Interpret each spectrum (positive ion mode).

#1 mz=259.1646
84.081 (96, C5H10N+), 105.034 (9, C7H5O+), 129.102 (18, C6H13N2O+), 144.081 (54, C10H10N+), 145.084 (12), 154.122 (100, C9H16NO+), 155.126 (9), 162.055 (8), 189.123 (11, C8H17N2O3+ loss of C4H6O), 202.017 (9), 217.097 (18), 241.155 (9, C12H21N2O3+ loss of H2O), 259.165 (10, precursor)
What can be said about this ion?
Likely formula C12H22N2O4 ([M+H]+, ion C12H23N2O4+). Likely class: Carboxylic acids and derivatives. (p = 0.98). RT 1.5 min.
Ranked candidates for C12H22N2O4 [M+H]+: 0.20 CCCC(=O)NCCCCC(NC(C)=O)C(=O)O (in silico) | 0.80 other

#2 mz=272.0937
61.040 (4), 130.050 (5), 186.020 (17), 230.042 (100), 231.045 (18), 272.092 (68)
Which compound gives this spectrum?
Unknown. RT 1.5 min.

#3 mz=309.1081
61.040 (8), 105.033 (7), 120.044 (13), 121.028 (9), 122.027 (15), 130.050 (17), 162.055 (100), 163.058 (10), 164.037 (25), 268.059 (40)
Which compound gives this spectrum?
Unknown. RT 1.5 min.

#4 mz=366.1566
61.040 (17), 182.117 (16, C10H16NO2+), 190.123 (100, C12H16NO+), 191.125 (6), 307.134 (4), 366.155 (21, precursor)
Which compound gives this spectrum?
Ion C16H21FN5O4+; neutral C16H20FN5O4, RDBE 9; structure open. RT 1.5 min.

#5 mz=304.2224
84.081 (38, C5H10N+), 129.102 (10, C6H13N2O+), 154.123 (100, C9H16NO+), 155.126 (9), 184.037 (10), 189.123 (10, C8H17N2O3+), 217.155 (12, C10H21N2O3+ loss of C4H9NO), 235.049 (5), 241.002 (7), 241.155 (19, C12H21N2O3+ loss of C2H9NO), 259.100 (7), 259.165 (56, C12H23N2O4+ loss of C2H7N), 260.169 (8)
Which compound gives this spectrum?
Ion formula C14H30N3O4+; adduct and structure open. Likely class: Carboxylic acids and derivatives. (p = 0.97). RT 1.5 min.

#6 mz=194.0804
61.040 (15), 69.070 (5, C5H9+), 76.039 (19, C2H6NO2+), 86.060 (7, C4H8NO+), 89.060 (9, C4H9O2+), 91.054 (8, C7H7+), 94.065 (9, C6H8N+), 120.044 (9, C7H6NO+ loss of C3H6O2), 130.009 (7), 134.060 (4, C8H8NO+ loss of C2H4O2), 135.044 (15, C8H7O2+ loss of C2H5NO), 138.067 (6), 153.066 (6), 154.050 (15, C7H8NO3+ loss of C3H4), 176.070 (100, C10H10NO2+ loss of H2O), 177.074 (9), 194.081 (7, precursor)
Which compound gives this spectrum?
Likely formula C10H11NO3 ([M+H]+, ion C10H12NO3+). (p = 0.72). RT 1.5 min.

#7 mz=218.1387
62.060 (18, C2H8NO+), 83.085 (7, C6H11+), 182.117 (60, C10H16NO2+ loss of 2 H2O), 183.121 (7), 200.128 (100, C10H18NO3+ loss of H2O), 201.131 (14)
Annotation?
Ion formula C10H20NO4+; adduct and structure open. (p = 1.00). RT 1.5 min.

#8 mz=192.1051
61.011 (20, C2H5S+), 69.070 (66, C5H9+), 73.065 (10, C4H9O+), 87.026 (5, C4H7S+), 97.065 (20, C6H9O+ loss of C2H9NOS), 115.075 (55, C6H11O2+ loss of C2H7NS), 175.079 (100, C8H15O2S+ loss of NH3), 176.082 (12)
Which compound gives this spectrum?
Ion formula C8H18NO2S+; adduct and structure open. (p = 1.00). RT 1.6 min.

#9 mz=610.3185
70.065 (80, C4H8N+), 86.060 (21, C4H8NO+), 86.097 (4, C5H12N+), 127.087 (100, C6H11N2O+), 155.082 (50, C7H11N2O2+), 171.077 (7, C7H11N2O3+), 183.149 (21, C10H19N2O+), 211.144 (5, C11H19N2O2+), 219.030 (6), 222.265 (4), 264.200 (4), 268.129 (8), 286.175 (19, C13H24N3O4+), 300.276 (5, C15H34N5O+), 456.241 (7, C15H34N7O9+), 472.392 (5), 610.320 (19, precursor)
Identity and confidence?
Likely formula C27H43N7O9 ([M+H]+, ion C27H44N7O9+). (p = 0.92). RT 1.6 min.
Ranked candidates for C27H43N7O9 [M+H]+: 0.18 CC(C)CC(NC(=O)C1CCCN1C(=O)CNC(=O)C1CC(O)CN1C(=O)C1CCCN1C(=O)CN)C(=O)NCC(=O)O (in silico) | 0.82 other

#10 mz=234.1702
61.040 (19), 62.061 (4, C2H8NO+), 69.070 (23, C5H9+), 72.045 (4, C3H6NO+), 76.039 (5, C2H6NO2+), 86.097 (4, C5H12N+), 91.054 (6, C7H7+), 93.070 (4, C7H9+), 95.086 (13, C7H11+), 97.065 (7, C6H9O+), 100.076 (12, C5H10NO+), 115.075 (15, C6H11O2+), 118.050 (3, C4H8NO3+), 132.066 (14, C5H10NO3+), 132.102 (8, C6H14NO2+), 137.096 (3, C9H13O+ loss of C2H11NO3), 153.091 (4, C9H13O2+ loss of C2H11NO2), 156.138 (61, C9H18NO+ loss of C2H6O3), 157.141 (5), 174.149 (83, C9H20NO2+ loss of C2H4O2), 175.078 (55), 175.151 (6), 176.083 (7), 181.123 (5, C11H17O2+ loss of 2 H2O + NH3), 188.128 (4, C9H18NO3+ loss of C2H6O), 192.105 (11), 194.079 (24), 198.148 (5, C11H20NO2+ loss of 2 H2O), 200.128 (4, C10H18NO3+ loss of CH6O), 216.159 (29, C11H22NO3+ loss of H2O), 221.094 (3), 234.170 (100, precursor)
Best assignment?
Likely formula C11H23NO4 ([M+H]+, ion C11H24NO4+). (p = 0.94). RT 1.6 min.

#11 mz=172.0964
61.040 (6), 69.070 (55, C5H9+), 76.040 (9, C2H6NO2+ loss of C6H8O), 86.096 (7, C5H12N+ loss of C3H2O3), 89.018 (7), 89.071 (5), 97.065 (100, C6H9O+ loss of C2H5NO2), 98.024 (22, C4H4NO2+ loss of C4H10O), 98.068 (8), 119.035 (7), 130.087 (4, C6H12NO2+ loss of C2H2O), 130.159 (6), 172.097 (5, precursor)
What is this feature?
Likely formula C8H13NO3 ([M+H]+, ion C8H14NO3+). Likely class: Carboxylic acids and derivatives. (p = 0.98). RT 1.6 min.

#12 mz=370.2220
60.081 (23, C3H10N+), 61.040 (3), 85.029 (31, C4H5O2+), 107.085 (8, C8H11+), 121.101 (3, C9H13+), 131.085 (17, C10H11+), 144.102 (3, C7H14NO2+), 145.101 (4, C11H13+), 149.096 (68, C10H13O+), 150.099 (4), 162.055 (28, C9H8NO2+), 163.112 (3, C11H15O+), 191.107 (13, C12H15O2+), 288.974 (3), 293.137 (3, C16H21O5+ loss of C3H11NO), 370.222 (100, precursor)
Which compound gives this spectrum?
CAR 12:3;O2, C19H31NO6, [M+H]+; acylcarnitine by its class-specific fragments. RT 1.7 min.

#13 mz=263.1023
70.065 (8, C4H8N+), 116.071 (81, C5H10NO2+), 117.074 (4), 120.081 (62, C8H10N+), 121.084 (6), 130.050 (8, C5H8NO3+), 130.065 (8, C9H8N+), 157.076 (100, C10H9N2+), 158.060 (11, C10H8NO+), 158.079 (12), 175.086 (51, C10H11N2O+ loss of C3H4O3), 176.090 (7), 203.081 (25, C11H11N2O2+ loss of C2H4O2), 217.097 (9, C12H13N2O2+ loss of CH2O2), 221.092 (26, C11H13N2O3+ loss of C2H2O), 226.143 (5), 245.092 (13, C13H13N2O3+ loss of H2O), 263.102 (9, precursor)
Annotation?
Ion formula C13H15N2O4+; adduct and structure open. (p = 0.92). RT 1.7 min.
Ranked candidates for C13H14N2O4 [M+H]+: 0.16 CC(=O)N1C(C(=O)O)CC2(O)c3ccccc3NC12 | 0.84 other

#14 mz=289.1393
61.040 (4), 70.029 (18, C3H4NO+), 86.096 (100, C5H12N+), 87.100 (5), 88.039 (17, C3H6NO2+), 112.076 (11, C6H10NO+), 113.060 (5, C6H9O2+), 130.050 (11, C5H8NO3+), 132.102 (38, C6H14NO2+), 140.071 (7, C7H10NO2+), 155.118 (5, C8H15N2O+), 158.045 (17, C6H8NO4+), 164.038 (4), 201.123 (17, C9H17N2O3+ loss of C3H4O3), 225.124 (8, C11H17N2O3+ loss of CH2O2 + H2O), 243.134 (5, C11H19N2O4+ loss of CH2O2), 247.129 (8, C10H19N2O5+ loss of C2H2O)
Best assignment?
Likely formula C12H20N2O6 ([M+H]+, ion C12H21N2O6+). Likely class: Carboxylic acids and derivatives. (p = 0.99). RT 1.7 min.

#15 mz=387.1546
76.039 (100, C2H6NO2+), 91.054 (52, C7H7+), 162.055 (5, C9H8NO2+), 194.081 (46, C10H12NO3+), 195.085 (6), 347.067 (5)
Annotation?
Ion formula C20H23N2O6+; adduct and structure open. Likely class: Carboxylic acids and derivatives. (p = 0.98). RT 1.7 min.
Ranked candidates for C10H11NO3 [2M+H]+: 0.30 Phenylacetylglycine, O=C(O)CNC(=O)Cc1ccccc1 | 0.70 other

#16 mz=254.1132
76.039 (100, C2H6NO2+), 91.054 (53, C7H7+), 194.081 (47, C10H12NO3+ loss of CH4N2O), 195.084 (6)
Which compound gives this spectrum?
The ion is best explained as C11H16N3O4+. RT 1.7 min.

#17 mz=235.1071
76.039 (100, C2H6NO2+), 91.054 (68, C7H7+), 92.057 (6), 194.081 (24, C10H12NO3+ loss of C2H3N)
What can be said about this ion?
Ion formula C12H15N2O3+; adduct and structure open. Likely class: Carboxylic acids and derivatives. (p = 0.98). RT 1.7 min.

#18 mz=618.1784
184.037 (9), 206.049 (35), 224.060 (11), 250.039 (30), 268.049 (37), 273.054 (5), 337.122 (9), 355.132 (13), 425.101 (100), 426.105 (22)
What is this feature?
Unassigned. RT 1.7 min.

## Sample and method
Source: Rattus norvegicus
Mass spectrometer: Q Exactive
Preparation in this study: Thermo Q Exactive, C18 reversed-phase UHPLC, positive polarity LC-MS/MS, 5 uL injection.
Method: C18 RP-UHPLC, Q Exactive, positive mode
Material: urine
